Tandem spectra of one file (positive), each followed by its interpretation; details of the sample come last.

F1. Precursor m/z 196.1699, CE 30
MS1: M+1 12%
81.0701 1 C6H9+
84.0444 1 C4H6NO+
95.0858 1 C7H11+
196.1699 100 precursor
Assignment: Ion formula C12H22NO+; adduct and structure open. tR 6.6 min.

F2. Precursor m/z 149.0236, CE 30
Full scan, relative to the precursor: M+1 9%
93.0336 3 C6H5O+ (loss of C2O2)
111.0440 1
121.0285 24 C7H5O2+ (loss of CO)
121.0396 6
149.0235 100 precursor
Assignment: Ion formula C8H5O3+; adduct and structure open. tR 6.6 min.

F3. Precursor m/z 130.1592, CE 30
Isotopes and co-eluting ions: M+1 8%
74.0966 12 C4H12N+ (loss of C4H8)
88.1122 55 C5H14N+ (loss of C3H6)
104.9998 1
130.1592 100 precursor
Assignment: Ion formula C8H20N+; adduct and structure open. tR 6.6 min.

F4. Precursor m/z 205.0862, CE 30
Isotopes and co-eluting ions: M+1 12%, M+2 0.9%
121.0287 2
149.0235 100 C8H5O3+ (loss of C4H8)
Assignment: Ion formula C12H13O3+; adduct and structure open. May be an in-source fragment. tR 6.6 min.

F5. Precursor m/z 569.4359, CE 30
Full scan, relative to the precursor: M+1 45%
81.0700 50 C6H9+
93.0699 41 C7H9+
95.0857 73 C7H11+
105.0699 40 C8H9+
107.0855 47 C8H11+
109.1014 33 C8H13+
119.0858 94 C9H11+
121.1014 81 C9H13+
123.1170 67 C9H15+
133.1012 53 C10H13+
145.1012 57 C11H13+
147.1171 43 C11H15+
157.1010 41 C12H13+
159.1167 33 C12H15+
165.1275 49 C11H17O+
177.1639 77 C13H21+
363.2678 50 C26H35O+
569.4359 100 precursor
Assignment: Ion C40H57O2+, likely [M+H]+ of C40H56O2; structure open. Likely class: Prenol lipids. tR 6.6 min.
Chance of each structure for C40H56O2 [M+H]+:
  Zeaxanthin, CC(C=CC=C(C)C=CC1=C(C)CC(O)CC1(C)C)=CC=CC=C(C)C=CC=C(C)C=CC1=C(C)CC(O)CC1(C)C: 0.26
  Cryptoflavin, CC(C=CC=C(C)C=CC1=C(C)CC(O)CC1(C)C)=CC=CC=C(C)C=CC=C(C)C1C=C2C(C)(C)CCCC2(C)O1: 0.07
  CC(C=CC1=C(C)CCCC1(C)C)=CC=CC(C)=CCOC(=O)C=C(C)C=CC=C(C)C=CC1=C(C)CCCC1(C)C: 0.05
  CC(C=CC=C(C)C=CC1=C(C)C(=O)C(O)CC1(C)C)=CC=CC=C(C)C=CC=C(C)CCC1=C(C)CCCC1(C)C: 0.04
  5,8-Epoxy-5,8-dihydro-beta,beta-caroten-3-ol, CC(C=CC=C(C)C=CC1=C(C)CCCC1(C)C)=CC=CC=C(C)C=CC=C(C)C1C=C2C(C)(C)CC(O)CC2(C)O1: 0.04
  something else: 0.54

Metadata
Source: Arabidopsis thaliana
Acquired on: Thermo Q Exactive HF hybrid Orbitrap
Sample: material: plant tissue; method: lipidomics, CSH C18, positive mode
Data set: Arabidopsis Nit1 knockout metabolomics
